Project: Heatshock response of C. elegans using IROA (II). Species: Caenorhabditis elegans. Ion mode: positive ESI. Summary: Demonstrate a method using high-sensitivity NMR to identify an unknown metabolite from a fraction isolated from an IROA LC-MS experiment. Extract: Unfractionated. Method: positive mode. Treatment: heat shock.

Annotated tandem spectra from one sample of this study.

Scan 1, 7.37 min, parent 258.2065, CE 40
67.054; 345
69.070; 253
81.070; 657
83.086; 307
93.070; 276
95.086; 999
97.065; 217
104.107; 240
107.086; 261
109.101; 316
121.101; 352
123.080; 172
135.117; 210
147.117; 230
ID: Composition C14H28NO3+; not identified further.
Peak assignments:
- 67.054: C5H7+
- 69.070: C5H9+
- 81.070: C6H9+
- 83.086: C6H11+
- 93.070: C7H9+
- 95.086: C7H11+
- 97.065: C6H9O+
- 107.086: C8H11+
- 109.101: C8H13+
- 121.101: C9H13+
- 123.080: C8H11O+
- 135.117: C10H15+
- 147.117: C11H15+

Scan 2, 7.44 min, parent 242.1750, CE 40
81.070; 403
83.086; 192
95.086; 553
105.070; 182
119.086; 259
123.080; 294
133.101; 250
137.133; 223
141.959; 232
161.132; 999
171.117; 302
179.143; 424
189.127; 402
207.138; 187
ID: Composition C13H24NO3+; not identified further.
Peak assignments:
- 81.070: C6H9+
- 83.086: C6H11+
- 95.086: C7H11+
- 105.070: C8H9+
- 119.086: C9H11+
- 123.080: C8H11O+
- 133.101: C10H13+
- 137.133: C10H17+
- 161.132: C12H17+
- 171.117: C13H15+
- 179.143: C12H19O+
- 189.127: C13H17O+
- 207.138: C13H19O2+

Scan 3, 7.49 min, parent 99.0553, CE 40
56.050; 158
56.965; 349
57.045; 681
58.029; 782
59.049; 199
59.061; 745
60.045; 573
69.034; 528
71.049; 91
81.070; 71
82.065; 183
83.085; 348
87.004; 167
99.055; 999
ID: Composition C4H7N2O+; not identified further.
Peak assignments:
- 56.050: C3H6N+
- 57.045: C2H5N2+
- 58.029: C2H4NO+
- 60.045: C2H6NO+
- 99.055: C4H7N2O+ precursor

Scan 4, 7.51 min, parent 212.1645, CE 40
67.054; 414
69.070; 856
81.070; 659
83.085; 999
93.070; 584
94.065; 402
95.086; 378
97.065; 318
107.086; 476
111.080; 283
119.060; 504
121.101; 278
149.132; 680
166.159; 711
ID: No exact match. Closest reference: Dodecanedioic acid, O=C(O)CCCCCCCCCCC(=O)O ([M+H-H2O]+ 213.1485), shifted by -0.9840 (+HN -O). That gives C12H22NO2+. Treat the relationship as a lead only.
Peak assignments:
- 67.054: C5H7+
- 69.070: C5H9+
- 81.070: C6H9+
- 83.085: C6H11+
- 93.070: C7H9+
- 95.086: C7H11+
- 97.065: C6H9O+
- 107.086: C8H11+
- 111.080: C7H11O+
- 121.101: C9H13+
- 149.132: C11H17+
- 166.159: C11H20N+

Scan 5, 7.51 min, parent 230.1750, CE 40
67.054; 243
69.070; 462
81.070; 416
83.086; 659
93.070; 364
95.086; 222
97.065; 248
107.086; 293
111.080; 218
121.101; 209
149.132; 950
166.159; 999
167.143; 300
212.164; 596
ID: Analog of Dodecanedioic acid (O=C(O)CCCCCCCCCCC(=O)O); mass difference -0.9840, +HN -O. Likely C12H23NO3, observed as [M+H]+. Likely change: O replaced by NH (such as acid to amide). The scaffold is a hypothesis.
Peak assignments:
- 67.054: C5H7+
- 69.070: C5H9+
- 81.070: C6H9+
- 83.086: C6H11+
- 93.070: C7H9+
- 95.086: C7H11+
- 97.065: C6H9O+
- 107.086: C8H11+
- 111.080: C7H11O+
- 121.101: C9H13+
- 149.132: C11H17+
- 166.159: C11H20N+
- 167.143: C11H19O+
- 212.164: C12H22NO2+

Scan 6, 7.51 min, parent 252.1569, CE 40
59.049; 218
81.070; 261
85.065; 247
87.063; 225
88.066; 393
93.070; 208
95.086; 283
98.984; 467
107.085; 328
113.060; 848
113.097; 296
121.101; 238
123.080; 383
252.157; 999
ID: C12H23NNaO3+; most likely C12H23NO3 as [M+Na]+. No structure assigned. Class: Fatty Acyls. Another ion of the same compound would help confirm this.
Peak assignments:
- 59.049: C3H7O+
- 81.070: C6H9+
- 85.065: C5H9O+
- 93.070: C7H9+
- 95.086: C7H11+
- 107.085: C8H11+
- 113.060: C6H9O2+
- 113.097: C7H13O+
- 121.101: C9H13+
- 123.080: C8H11O+
- 252.157: C12H23NNaO3+ precursor

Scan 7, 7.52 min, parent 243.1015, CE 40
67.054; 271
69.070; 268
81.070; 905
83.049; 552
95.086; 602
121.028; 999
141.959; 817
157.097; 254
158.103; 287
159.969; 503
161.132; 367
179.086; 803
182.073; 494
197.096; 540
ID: C15H15O3+; most likely C15H14O3 as [M+H]+. No structure assigned.
Ranked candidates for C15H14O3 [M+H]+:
- 30% Fenoprofen, CC(C(=O)O)c1cccc(Oc2ccccc2)c1
- 70% not listed
Peak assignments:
- 67.054: C5H7+
- 69.070: C5H9+
- 81.070: C6H9+
- 83.049: C5H7O+
- 95.086: C7H11+
- 121.028: C7H5O2+
- 179.086: C14H11+
- 182.073: C13H10O+•
- 197.096: C14H13O+

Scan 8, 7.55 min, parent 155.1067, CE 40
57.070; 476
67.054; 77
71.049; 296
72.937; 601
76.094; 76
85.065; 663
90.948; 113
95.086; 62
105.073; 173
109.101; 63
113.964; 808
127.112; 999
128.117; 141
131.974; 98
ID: Composition C9H15O2+; not identified further.
Peak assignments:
- 57.070: C4H9+
- 67.054: C5H7+
- 71.049: C4H7O+
- 85.065: C5H9O+
- 95.086: C7H11+
- 109.101: C8H13+
- 127.112: C8H15O+

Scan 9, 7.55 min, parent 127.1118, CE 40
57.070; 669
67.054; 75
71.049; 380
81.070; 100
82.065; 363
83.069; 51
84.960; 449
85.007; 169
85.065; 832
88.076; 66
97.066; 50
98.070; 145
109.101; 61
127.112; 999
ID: Composition C8H15O+; not identified further. Possibly formed in the source.
Peak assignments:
- 57.070: C4H9+
- 67.054: C5H7+
- 71.049: C4H7O+
- 81.070: C6H9+
- 85.065: C5H9O+
- 109.101: C8H13+
- 127.112: C8H15O+ precursor

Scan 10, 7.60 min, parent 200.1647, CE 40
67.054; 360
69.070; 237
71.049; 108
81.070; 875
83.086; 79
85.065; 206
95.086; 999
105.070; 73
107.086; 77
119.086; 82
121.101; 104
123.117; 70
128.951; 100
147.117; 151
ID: Composition C11H22NO2+; not identified further.
Peak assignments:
- 67.054: C5H7+
- 69.070: C5H9+
- 71.049: C4H7O+
- 81.070: C6H9+
- 83.086: C6H11+
- 85.065: C5H9O+
- 95.086: C7H11+
- 105.070: C8H9+
- 107.086: C8H11+
- 119.086: C9H11+
- 121.101: C9H13+
- 123.117: C9H15+
- 147.117: C11H15+

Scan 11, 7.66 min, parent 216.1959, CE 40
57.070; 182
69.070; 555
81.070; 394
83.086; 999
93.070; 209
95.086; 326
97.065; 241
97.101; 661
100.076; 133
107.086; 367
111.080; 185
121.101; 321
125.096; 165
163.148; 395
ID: Composition C12H26NO2+; not identified further. Class: Fatty Acyls.
Peak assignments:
- 57.070: C4H9+
- 69.070: C5H9+
- 81.070: C6H9+
- 83.086: C6H11+
- 93.070: C7H9+
- 95.086: C7H11+
- 97.065: C6H9O+
- 97.101: C7H13+
- 100.076: C5H10NO+
- 107.086: C8H11+
- 111.080: C7H11O+
- 121.101: C9H13+
- 163.148: C12H19+

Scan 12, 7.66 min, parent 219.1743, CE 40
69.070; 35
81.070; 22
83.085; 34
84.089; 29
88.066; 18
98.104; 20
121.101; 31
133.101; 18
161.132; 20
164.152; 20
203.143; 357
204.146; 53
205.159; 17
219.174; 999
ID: Composition C15H23O+; not identified further.
Peak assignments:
- 69.070: C5H9+
- 81.070: C6H9+
- 83.085: C6H11+
- 121.101: C9H13+
- 133.101: C10H13+
- 161.132: C12H17+
- 203.143: C14H19O+
- 205.159: C14H21O+
- 219.174: C15H23O+ precursor

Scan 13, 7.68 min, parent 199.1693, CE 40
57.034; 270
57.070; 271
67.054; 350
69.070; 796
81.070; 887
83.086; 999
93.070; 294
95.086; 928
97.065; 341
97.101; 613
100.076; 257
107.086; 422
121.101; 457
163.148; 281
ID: Composition C12H23O2+; not identified further.
Peak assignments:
- 57.034: C3H5O+
- 57.070: C4H9+
- 67.054: C5H7+
- 69.070: C5H9+
- 81.070: C6H9+
- 83.086: C6H11+
- 93.070: C7H9+
- 95.086: C7H11+
- 97.065: C6H9O+
- 97.101: C7H13+
- 107.086: C8H11+
- 121.101: C9H13+
- 163.148: C12H19+

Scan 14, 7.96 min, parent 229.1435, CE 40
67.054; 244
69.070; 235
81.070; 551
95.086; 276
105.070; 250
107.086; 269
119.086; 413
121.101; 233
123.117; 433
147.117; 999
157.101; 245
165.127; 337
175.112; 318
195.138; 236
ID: Level 3: C12H20O4 | [M+H]+ | FA 12:2;O2 or isomer. Class: fatty acid.
Peak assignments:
- 67.054: C5H7+
- 69.070: C5H9+
- 81.070: C6H9+
- 95.086: C7H11+
- 105.070: C8H9+
- 107.086: C8H11+
- 119.086: C9H11+
- 121.101: C9H13+
- 123.117: C9H15+
- 147.117: C11H15+
- 157.101: C12H13+
- 165.127: C11H17O+
- 175.112: C12H15O+

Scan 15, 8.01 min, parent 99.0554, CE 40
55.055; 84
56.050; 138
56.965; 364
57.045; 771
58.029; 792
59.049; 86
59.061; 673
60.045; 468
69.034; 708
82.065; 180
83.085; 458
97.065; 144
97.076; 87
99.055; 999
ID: Composition C4H7N2O+; not identified further.
Peak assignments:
- 56.050: C3H6N+
- 57.045: C2H5N2+
- 58.029: C2H4NO+
- 59.049: C3H7O+
- 60.045: C2H6NO+
- 99.055: C4H7N2O+ precursor

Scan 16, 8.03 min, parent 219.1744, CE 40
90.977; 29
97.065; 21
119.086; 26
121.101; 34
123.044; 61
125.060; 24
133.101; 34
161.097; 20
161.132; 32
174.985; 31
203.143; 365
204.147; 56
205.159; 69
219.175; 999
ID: Composition C15H23O+; not identified further.
Peak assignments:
- 97.065: C6H9O+
- 119.086: C9H11+
- 121.101: C9H13+
- 133.101: C10H13+
- 161.097: C11H13O+
- 161.132: C12H17+
- 203.143: C14H19O+
- 205.159: C14H21O+
- 219.175: C15H23O+ precursor

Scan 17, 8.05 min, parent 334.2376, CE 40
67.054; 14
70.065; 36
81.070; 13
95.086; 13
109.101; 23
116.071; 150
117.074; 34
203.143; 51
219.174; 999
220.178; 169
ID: C20H32NO3+; most likely C20H31NO3 as [M+H]+. No structure assigned. Class: Carboxylic acids and derivatives.
Ranked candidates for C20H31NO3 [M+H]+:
- 22% CC(C)(C)c1cc(CN2CCCC2C(=O)O)cc(C(C)(C)C)c1O (in silico)
- 78% not listed
Peak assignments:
- 116.071: C5H10NO2+
- 203.143: C14H19O+
- 219.174: C15H23O+

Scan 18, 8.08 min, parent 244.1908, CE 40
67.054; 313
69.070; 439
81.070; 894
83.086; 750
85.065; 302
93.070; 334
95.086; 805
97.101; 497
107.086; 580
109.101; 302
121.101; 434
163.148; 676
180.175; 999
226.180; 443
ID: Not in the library, but it fragments like Brassylic acid (O=C(O)CCCCCCCCCCCC(=O)O) offset by -0.9840 = +HN -O. Likely C13H25NO3, observed as [M+H]+. Reads as O replaced by NH (such as acid to amide). Treat the relationship as a lead only.
Peak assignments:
- 67.054: C5H7+
- 69.070: C5H9+
- 81.070: C6H9+
- 83.086: C6H11+
- 85.065: C5H9O+
- 93.070: C7H9+
- 95.086: C7H11+
- 97.101: C7H13+
- 107.086: C8H11+
- 109.101: C8H13+
- 121.101: C9H13+
- 163.148: C12H19+
- 180.175: C12H22N+
- 226.180: C13H24NO2+

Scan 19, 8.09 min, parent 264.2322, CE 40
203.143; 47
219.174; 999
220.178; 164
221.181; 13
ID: Composition C17H30NO+; not identified further. Class: Benzene and substituted derivatives.
Peak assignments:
- 219.174: C15H23O+

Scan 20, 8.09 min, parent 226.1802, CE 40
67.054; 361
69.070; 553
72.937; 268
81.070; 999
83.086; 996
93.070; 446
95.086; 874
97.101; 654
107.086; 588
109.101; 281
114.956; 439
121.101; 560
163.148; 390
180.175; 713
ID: Composition C13H24NO2+; not identified further. Co-elutes with 18, which gives this ion as a fragment: possibly formed in the source.
Peak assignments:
- 67.054: C5H7+
- 69.070: C5H9+
- 81.070: C6H9+
- 83.086: C6H11+
- 93.070: C7H9+
- 95.086: C7H11+
- 97.101: C7H13+
- 107.086: C8H11+
- 109.101: C8H13+
- 121.101: C9H13+
- 163.148: C12H19+
- 180.175: C12H22N+

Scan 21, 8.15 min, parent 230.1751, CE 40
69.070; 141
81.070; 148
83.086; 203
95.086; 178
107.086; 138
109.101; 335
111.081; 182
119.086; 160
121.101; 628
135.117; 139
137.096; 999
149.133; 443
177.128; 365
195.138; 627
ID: Composition C12H24NO3+; not identified further. Class: Lactones.
Peak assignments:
- 69.070: C5H9+
- 81.070: C6H9+
- 83.086: C6H11+
- 95.086: C7H11+
- 107.086: C8H11+
- 109.101: C8H13+
- 111.081: C7H11O+
- 119.086: C9H11+
- 121.101: C9H13+
- 135.117: C10H15+
- 137.096: C9H13O+
- 149.133: C11H17+
- 177.128: C12H17O+
- 195.138: C12H19O2+

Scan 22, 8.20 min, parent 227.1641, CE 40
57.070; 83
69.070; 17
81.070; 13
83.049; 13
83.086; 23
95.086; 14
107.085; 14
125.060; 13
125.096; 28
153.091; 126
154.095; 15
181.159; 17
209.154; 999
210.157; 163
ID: Composition C13H23O3+; not identified further.
Peak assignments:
- 57.070: C4H9+
- 153.091: C9H13O2+
- 209.154: C13H21O2+

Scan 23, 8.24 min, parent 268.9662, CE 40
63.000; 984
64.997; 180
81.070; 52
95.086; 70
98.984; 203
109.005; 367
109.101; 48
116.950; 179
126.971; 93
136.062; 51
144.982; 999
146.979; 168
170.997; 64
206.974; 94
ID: Tris(2-chloroethyl) phosphite, ClCCOP(OCCCl)OCCCl; C6H12Cl3O3P, [M+H]+. No standard was run.
Ranked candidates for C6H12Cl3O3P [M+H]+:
- 100% Tris(2-chloroethyl) phosphite, ClCCOP(OCCCl)OCCCl
- 0% not listed
Peak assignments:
- 81.070: C6H9+

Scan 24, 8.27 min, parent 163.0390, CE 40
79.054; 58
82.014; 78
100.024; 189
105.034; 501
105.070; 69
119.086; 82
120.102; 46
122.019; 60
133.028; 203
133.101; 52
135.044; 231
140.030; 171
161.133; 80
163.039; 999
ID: Composition C9H7O3+; not identified further.
Peak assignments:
- 79.054: C6H7+
- 105.034: C7H5O+
- 133.028: C8H5O2+
- 135.044: C8H7O2+
- 163.039: C9H7O3+ precursor

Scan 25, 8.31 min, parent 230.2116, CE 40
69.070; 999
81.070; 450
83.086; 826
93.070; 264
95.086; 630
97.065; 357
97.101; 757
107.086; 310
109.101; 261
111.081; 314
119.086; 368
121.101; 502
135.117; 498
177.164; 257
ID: C13H28NO2+; most likely C13H27NO2 as [M+H]+. No structure assigned. Class: Fatty Acyls.
Ranked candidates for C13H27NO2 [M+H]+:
- 7% NC(=O)CCCCCCCCCCCCO (in silico)
- 5% 13-amino-tridecanoic acid, NCCCCCCCCCCCCC(=O)O
- 5% 12-aminotridecanoic acid, CC(N)CCCCCCCCCCC(=O)O
- 83% not listed
Peak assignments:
- 69.070: C5H9+
- 81.070: C6H9+
- 83.086: C6H11+
- 93.070: C7H9+
- 95.086: C7H11+
- 97.065: C6H9O+
- 97.101: C7H13+
- 107.086: C8H11+
- 109.101: C8H13+
- 111.081: C7H11O+
- 119.086: C9H11+
- 121.101: C9H13+
- 135.117: C10H15+
- 177.164: C13H21+

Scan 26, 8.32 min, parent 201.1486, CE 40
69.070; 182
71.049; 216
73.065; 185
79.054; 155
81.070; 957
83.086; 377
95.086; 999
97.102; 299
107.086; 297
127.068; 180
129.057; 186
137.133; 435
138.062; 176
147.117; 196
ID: C11H21O3+; most likely C11H20O3 as [M+H]+. No structure assigned.
Peak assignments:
- 69.070: C5H9+
- 71.049: C4H7O+
- 73.065: C4H9O+
- 79.054: C6H7+
- 81.070: C6H9+
- 83.086: C6H11+
- 95.086: C7H11+
- 97.102: C7H13+
- 107.086: C8H11+
- 137.133: C10H17+
- 147.117: C11H15+

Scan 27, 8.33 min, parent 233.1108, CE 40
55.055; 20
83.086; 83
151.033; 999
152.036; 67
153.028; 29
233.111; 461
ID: C13H17N2S+; most likely C13H16N2S as [M+H]+. No structure assigned.
Ranked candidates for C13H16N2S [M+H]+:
- 33% N-Cyclohexyl-1,3-benzothiazol-2-amine, c1ccc2sc(NC3CCCCC3)nc2c1
- 67% not listed
Peak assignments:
- 83.086: C6H11+
- 151.033: C7H7N2S+
- 233.111: C13H17N2S+ precursor

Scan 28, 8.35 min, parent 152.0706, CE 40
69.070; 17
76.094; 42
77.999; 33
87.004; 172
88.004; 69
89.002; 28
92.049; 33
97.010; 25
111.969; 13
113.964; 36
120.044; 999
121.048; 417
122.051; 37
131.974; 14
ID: Unknown.

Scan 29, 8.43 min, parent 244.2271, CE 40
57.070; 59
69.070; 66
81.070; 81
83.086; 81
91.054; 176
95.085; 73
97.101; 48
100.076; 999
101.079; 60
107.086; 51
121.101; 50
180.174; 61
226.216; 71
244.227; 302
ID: C14H30NO2+; most likely C14H29NO2 as [M+H]+. No structure assigned.
Peak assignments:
- 57.070: C4H9+
- 69.070: C5H9+
- 81.070: C6H9+
- 83.086: C6H11+
- 91.054: C7H7+
- 95.085: C7H11+
- 97.101: C7H13+
- 100.076: C5H10NO+
- 107.086: C8H11+
- 121.101: C9H13+
- 180.174: C12H22N+
- 226.216: C14H28NO+
- 244.227: C14H30NO2+ precursor

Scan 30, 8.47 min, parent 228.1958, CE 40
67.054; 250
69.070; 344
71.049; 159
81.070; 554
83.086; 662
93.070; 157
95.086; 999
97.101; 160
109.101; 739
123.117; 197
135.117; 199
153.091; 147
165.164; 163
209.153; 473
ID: Composition C13H26NO2+; not identified further. Class: Fatty Acyls.
Peak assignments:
- 67.054: C5H7+
- 69.070: C5H9+
- 71.049: C4H7O+
- 81.070: C6H9+
- 83.086: C6H11+
- 93.070: C7H9+
- 95.086: C7H11+
- 97.101: C7H13+
- 109.101: C8H13+
- 123.117: C9H15+
- 135.117: C10H15+
- 165.164: C12H21+
